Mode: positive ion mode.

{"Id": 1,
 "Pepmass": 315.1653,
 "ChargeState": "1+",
 "msms": [[70.0648, 100, "C4H8N+"], [141.1013, 43, "C7H13N2O+"], [169.0968, 38, "C8H13N2O2+"], [169.8093, 12], [188.2045, 14], [309.3679, 14]]}
Annotation: Ion C13H23N4O5+, likely [M+H]+ of C13H22N4O5; structure open. Class: Polypeptides. Estimated probability 0.97. tR 587 s. Energy setting: 35.

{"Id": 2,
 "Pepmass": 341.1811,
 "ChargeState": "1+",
 "msms": [[70.0647, 100, "C4H8N+"], [72.0103, 7], [116.0699, 54, "C5H10NO2+"], [126.1511, 8], [132.0473, 6], [141.1015, 38, "C7H13N2O+"], [147.8777, 7], [169.0962, 28, "C8H13N2O2+"], [173.0912, 55, "C7H13N2O3+"], [226.1176, 18, "C10H16N3O3+"], [254.1121, 11, "C11H16N3O4+ loss of C4H9NO"], [281.3359, 7], [326.9715, 8], [341.1803, 15, "C15H25N4O5+ precursor"]]}
Annotation: Ion C15H25N4O5+, likely [M+H]+ of C15H24N4O5; structure open. Class: Polypeptides. Estimated probability 0.99. tR 589 s. Energy setting: 35.
Possible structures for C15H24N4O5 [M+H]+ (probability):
  CC(NC(=O)C1CCCN1)C(=O)NCC(=O)N1CCCC1C(=O)O (in silico) (0.23)
  something else (0.77)

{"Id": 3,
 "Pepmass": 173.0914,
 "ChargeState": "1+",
 "msms": [[56.0491, 24, "C3H6N+"], [68.0491, 3, "C4H6N+"], [70.0647, 15, "C4H8N+"], [84.0439, 7, "C4H6NO+ loss of C3H7NO2"], [86.0597, 2, "C4H8NO+ loss of C3H5NO2"], [88.0387, 3, "C3H6NO2+ loss of C4H7NO"], [111.0910, 13, "C6H11N2+ loss of CH2O3"], [114.0546, 1, "C5H8NO2+ loss of C2H5NO"], [128.0941, 1], [132.0648, 1, "C5H10NO3+ loss of C2H3N"], [155.0808, 3, "C7H11N2O2+ loss of H2O"], [173.0913, 100, "C7H13N2O3+ precursor"]]}
Annotation: Composition C7H13N2O3+; not identified further. Possibly formed in the source. Estimated probability 1.00. tR 589 s. Energy setting: 35.

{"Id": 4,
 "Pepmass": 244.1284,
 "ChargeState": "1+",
 "msms": [[70.0647, 100, "C4H8N+"], [127.0859, 22, "C6H11N2O+"], [141.1015, 7, "C7H13N2O+"], [155.0809, 7, "C7H11N2O2+ loss of C3H7NO2"], [187.1069, 10, "C8H15N2O3+ loss of C2H3NO"]]}
Annotation: Ion C10H18N3O4+, likely [M+H]+ of C10H17N3O4; structure open. Estimated probability 0.99. tR 590 s. Energy setting: 35.
Possible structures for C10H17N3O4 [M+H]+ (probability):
  Gly-Pro-Ala, CC(NC(=O)C1CCCN1C(=O)CN)C(=O)O (0.21)
  Pro-Ala-Gly, CC(NC(=O)C1CCCN1)C(=O)NCC(=O)O (0.05)
  something else (0.74)

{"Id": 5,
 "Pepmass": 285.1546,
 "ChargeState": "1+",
 "msms": [[68.0491, 11, "C4H6N+"], [70.0647, 100, "C4H8N+"], [86.0596, 61, "C4H8NO+"], [87.0236, 9], [112.0865, 15, "C5H10N3+"], [115.0860, 98, "C5H11N2O+"], [127.0858, 27, "C6H11N2O+"], [143.0807, 33, "C6H11N2O2+"], [155.0813, 14, "C7H11N2O2+"], [171.0757, 34, "C7H11N2O3+"], [172.1068, 24, "C7H14N3O2+"], [188.9579, 10], [248.2843, 12], [285.1548, 24, "C12H21N4O4+ precursor"]]}
Annotation: Ion C12H21N4O4+, likely [M+H]+ of C12H20N4O4; structure open. Estimated probability 1.00. tR 592 s. Energy setting: 35.
Possible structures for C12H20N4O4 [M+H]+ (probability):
  NC(=O)C1CCCN1C(=O)CNC(=O)C1CC(O)CN1 (in silico) (0.21)
  something else (0.79)

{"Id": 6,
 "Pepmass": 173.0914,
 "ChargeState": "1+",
 "msms": [[56.0491, 33, "C3H6N+"], [70.0647, 66, "C4H8N+"], [84.0440, 14, "C4H6NO+ loss of C3H7NO2"], [111.0912, 23, "C6H11N2+ loss of CH2O3"], [170.1495, 12], [173.0914, 100, "C7H13N2O3+ precursor"]]}
Annotation: Composition C7H13N2O3+; not identified further. Possibly formed in the source. Estimated probability 1.00. tR 592 s. Energy setting: 35.

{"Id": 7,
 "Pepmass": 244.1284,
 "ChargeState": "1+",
 "msms": [[68.8802, 11], [70.0647, 100, "C4H8N+"], [78.0874, 10], [107.9664, 10], [109.0302, 10], [126.1246, 9], [127.0860, 26, "C6H11N2O+"], [155.0808, 11, "C7H11N2O2+ loss of C3H7NO2"], [187.1065, 13, "C8H15N2O3+ loss of C2H3NO"], [211.1817, 10]]}
Annotation: Ion C10H18N3O4+, likely [M+H]+ of C10H17N3O4; structure open. Estimated probability 0.94. tR 593 s. Energy setting: 35.
Possible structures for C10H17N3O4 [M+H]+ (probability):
  Gly-Pro-Ala, CC(NC(=O)C1CCCN1C(=O)CN)C(=O)O (0.21)
  Pro-Ala-Gly, CC(NC(=O)C1CCCN1)C(=O)NCC(=O)O (0.05)
  something else (0.74)

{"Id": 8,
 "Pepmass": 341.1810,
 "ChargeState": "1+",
 "msms": [[70.0647, 100, "C4H8N+"], [116.0699, 38, "C5H10NO2+"], [119.8335, 26], [129.0384, 23], [141.1016, 26, "C7H13N2O+"], [173.0915, 29, "C7H13N2O3+"], [209.9639, 24], [214.0288, 26]]}
Annotation: Ion C15H25N4O5+, likely [M+H]+ of C15H24N4O5; structure open. Class: Polypeptides. Estimated probability 0.92. tR 595 s. Energy setting: 35.
Possible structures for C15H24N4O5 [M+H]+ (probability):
  CC(NC(=O)C1CCCN1)C(=O)NCC(=O)N1CCCC1C(=O)O (in silico) (0.23)
  something else (0.77)

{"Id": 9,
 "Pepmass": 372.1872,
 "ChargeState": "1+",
 "msms": [[70.0647, 100, "C4H8N+"], [127.0861, 21, "C6H11N2O+"], [132.9883, 10], [155.0807, 17, "C7H11N2O2+"], [168.9772, 9], [169.0963, 11, "C8H13N2O2+"], [226.1180, 14, "C10H16N3O3+"], [244.1283, 35, "C10H18N3O4+"], [263.9313, 12], [327.1998, 20], [348.2491, 11], [372.1873, 23, "C15H26N5O6+ precursor"]]}
Annotation: Ion C15H26N5O6+, likely [M+H]+ of C15H25N5O6; structure open. Class: Polypeptides. Estimated probability 0.95. tR 603 s. Energy setting: 35.
Possible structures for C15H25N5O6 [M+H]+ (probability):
  CC(N)C(=O)NCC(=O)N1CCCC1C(=O)NC(C)C(=O)NCC(=O)O (in silico) (0.21)
  something else (0.79)

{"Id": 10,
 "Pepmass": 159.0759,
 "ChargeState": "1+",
 "msms": [[72.0440, 30, "C3H6NO+ loss of C3H5NO2"], [73.8997, 14], [83.0600, 77, "C4H7N2+ loss of C2H4O3"], [84.0440, 20, "C4H6NO+ loss of C2H5NO2"], [90.9761, 43], [100.0387, 24, "C4H6NO2+ loss of C2H5NO"], [113.0703, 62, "C5H9N2O+ loss of CH2O2"], [117.9522, 14], [119.8860, 13], [121.0806, 17], [148.0531, 15], [159.0756, 100, "C6H11N2O3+ precursor"]]}
Annotation: Ion C6H11N2O3+, likely [M+H]+ of C6H10N2O3; structure open. Estimated probability 0.91. tR 606 s. Energy setting: 35.
Possible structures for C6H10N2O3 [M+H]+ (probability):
  5-hydroxyectoine, CC1=NC(C(=O)O)C(O)CN1 (0.41)
  something else (0.59)

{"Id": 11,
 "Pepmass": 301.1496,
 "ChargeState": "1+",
 "msms": [[70.0647, 100, "C4H8N+"], [70.8902, 11], [86.9375, 13], [127.0859, 58, "C6H11N2O+"], [155.0808, 47, "C7H11N2O2+"], [164.9198, 47], [181.1817, 10], [231.8084, 12], [239.9313, 12], [244.1283, 14, "C10H18N3O4+ loss of C2H3NO"]]}
Annotation: Ion C12H21N4O5+, likely [M+H]+ of C12H20N4O5; structure open. Class: Polypeptides. Estimated probability 0.95. tR 607 s. Energy setting: 35.
Possible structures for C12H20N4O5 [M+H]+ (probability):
  CC(NC(=O)C1CCCN1C(=O)CN)C(=O)NCC(=O)O (in silico) (0.14)
  something else (0.86)

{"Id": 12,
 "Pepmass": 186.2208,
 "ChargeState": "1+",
 "msms": [[57.0695, 100, "C4H9+"], [100.9663, 39], [116.8702, 44], [186.2205, 83, "C12H28N+ precursor"]]}
Annotation: Composition C12H28N+; not identified further. Class: Organonitrogen compounds. Estimated probability 0.98. tR 607 s. Energy setting: 35.

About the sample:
Source: Homo sapiens
Instrument: Obitrap ID-X Tribrid
Method: HILIC, positive ESI, metabolomics
Material: tibial bone
Clinical group: deceased body donor
Time: 790 days post-mortem
Decomposition stage: Skeletonised
Data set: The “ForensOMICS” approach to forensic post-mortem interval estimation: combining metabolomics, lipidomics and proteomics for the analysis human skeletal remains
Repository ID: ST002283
